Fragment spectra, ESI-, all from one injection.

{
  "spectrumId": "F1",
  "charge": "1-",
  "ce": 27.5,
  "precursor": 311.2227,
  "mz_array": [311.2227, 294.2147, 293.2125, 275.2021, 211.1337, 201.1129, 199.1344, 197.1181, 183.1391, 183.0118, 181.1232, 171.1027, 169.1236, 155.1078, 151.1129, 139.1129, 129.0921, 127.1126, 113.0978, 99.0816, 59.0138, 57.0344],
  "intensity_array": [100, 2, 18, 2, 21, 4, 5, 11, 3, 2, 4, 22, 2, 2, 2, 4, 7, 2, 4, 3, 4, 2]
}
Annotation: Ion C18H31O4-, likely [M-H]- of C18H32O4; structure open.
Peak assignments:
  57.0344 C3H5O-
  59.0138 C2H3O2-
  99.0816 C6H11O-
  113.0978 C7H13O-
  127.1126 C8H15O-
  129.0921 C7H13O2-
  139.1129 C9H15O-
  151.1129 C10H15O-
  155.1078 C9H15O2-
  169.1236 C10H17O2-
  171.1027 C9H15O3-
  181.1232 C11H17O2-
  183.1391 C11H19O2-
  197.1181 C11H17O3-
  199.1344 C11H19O3-
  201.1129 C10H17O4-
  211.1337 C12H19O3-
  275.2021 C18H27O2-
  293.2125 C18H29O3-
  311.2227 C18H31O4- precursor
Chance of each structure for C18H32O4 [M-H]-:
  CCCCCC1OC1CC1OC1CCCCCCCC(=O)O: 0.16
  something else: 0.84

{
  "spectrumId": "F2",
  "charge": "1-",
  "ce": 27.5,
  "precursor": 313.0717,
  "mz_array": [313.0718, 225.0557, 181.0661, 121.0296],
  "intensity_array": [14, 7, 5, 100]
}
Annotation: Ion C17H13O6-, likely [M-H]- of C17H14O6; structure open.
Peak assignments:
  121.0296 C7H5O2-
  181.0661 C13H9O-
  225.0557 C14H9O3-
  313.0718 C17H13O6- precursor

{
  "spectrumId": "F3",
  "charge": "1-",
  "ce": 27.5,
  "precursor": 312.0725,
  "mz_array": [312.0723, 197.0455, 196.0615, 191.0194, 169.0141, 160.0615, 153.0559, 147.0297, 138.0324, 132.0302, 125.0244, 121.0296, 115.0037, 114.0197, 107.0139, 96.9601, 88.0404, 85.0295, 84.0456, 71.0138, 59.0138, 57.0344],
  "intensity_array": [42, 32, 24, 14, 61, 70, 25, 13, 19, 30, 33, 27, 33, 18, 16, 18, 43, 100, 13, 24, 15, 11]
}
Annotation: Ion C13H14NO8-, likely [M-H]- of C13H15NO8; structure open.
Peak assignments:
  57.0344 C3H5O-
  59.0138 C2H3O2-
  71.0138 C3H3O2-
  84.0456 C4H6NO-
  85.0295 C4H5O2-
  88.0404 C3H6NO2-
  114.0197 C4H4NO3-
  115.0037 C4H3O4-
  121.0296 C7H5O2-
  125.0244 C6H5O3-
  132.0302 C4H6NO4-
  138.0324 C7H6O3-•
  147.0297 C5H7O5-
  153.0559 C8H9O3-
  160.0615 C6H10NO4-
  169.0141 C7H5O5-
  191.0194 C6H7O7-
  196.0615 C9H10NO4-
  197.0455 C9H9O5-
  312.0723 C13H14NO8- precursor
Chance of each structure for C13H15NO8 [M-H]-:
  CC(NC(=O)C(C)OC(=O)c1cc(O)c(O)c(O)c1)C(=O)O (in silico): 0.13
  N-(4-hydroxy-3,5-dimethoxybenzoyl)aspartic acid, COc1cc(C(=O)NC(CC(=O)O)C(=O)O)cc(OC)c1O: 0.05
  CC(NC(=O)CCOC(=O)c1cc(O)c(O)c(O)c1)C(=O)O (in silico): 0.04
  something else: 0.78

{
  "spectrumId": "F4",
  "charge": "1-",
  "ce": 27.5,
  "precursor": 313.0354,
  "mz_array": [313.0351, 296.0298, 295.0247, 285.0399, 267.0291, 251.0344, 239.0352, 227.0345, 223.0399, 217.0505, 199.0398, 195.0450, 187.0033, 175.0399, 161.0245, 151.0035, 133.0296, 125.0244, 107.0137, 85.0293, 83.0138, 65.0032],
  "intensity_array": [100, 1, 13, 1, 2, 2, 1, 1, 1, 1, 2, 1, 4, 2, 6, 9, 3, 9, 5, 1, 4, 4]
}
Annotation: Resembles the [M-H]- spectrum of 2-(2,6-Dihydroxyphenyl)-3,5,7-trihydroxychromen-4-one (O=c1c(O)c(-c2c(O)cccc2O)oc2cc(O)cc(O)c12, m/z 301.0354); the precursor differs by +C. 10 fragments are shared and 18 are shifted. Formula C16H10O7, [M-H]-. The link is tentative.
Peak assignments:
  65.0032 C4HO-
  83.0138 C4H3O2-
  133.0296 C8H5O2-
  161.0245 C9H5O3-
  195.0450 C13H7O2-
  199.0398 C12H7O3-
  227.0345 C13H7O4-
  285.0399 C15H9O6-
  313.0351 C16H9O7- precursor

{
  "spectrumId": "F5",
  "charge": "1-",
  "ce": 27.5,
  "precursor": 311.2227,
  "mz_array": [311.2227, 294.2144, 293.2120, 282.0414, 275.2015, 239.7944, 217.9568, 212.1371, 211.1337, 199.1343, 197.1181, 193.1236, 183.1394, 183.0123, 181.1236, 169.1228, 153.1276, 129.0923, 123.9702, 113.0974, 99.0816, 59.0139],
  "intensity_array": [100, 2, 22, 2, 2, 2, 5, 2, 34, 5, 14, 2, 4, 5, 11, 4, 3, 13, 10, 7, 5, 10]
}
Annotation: Ion C18H31O4-, likely [M-H]- of C18H32O4; structure open.
Peak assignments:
  59.0139 C2H3O2-
  99.0816 C6H11O-
  113.0974 C7H13O-
  129.0923 C7H13O2-
  169.1228 C10H17O2-
  181.1236 C11H17O2-
  183.1394 C11H19O2-
  193.1236 C12H17O2-
  197.1181 C11H17O3-
  199.1343 C11H19O3-
  211.1337 C12H19O3-
  275.2015 C18H27O2-
  293.2120 C18H29O3-
  311.2227 C18H31O4- precursor
Chance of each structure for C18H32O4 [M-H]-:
  CCCCCC1OC1CC1OC1CCCCCCCC(=O)O: 0.16
  something else: 0.84

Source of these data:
Source given for the study: Calliandra haematocephala
Mass spectrometer: Q Exactive
Project: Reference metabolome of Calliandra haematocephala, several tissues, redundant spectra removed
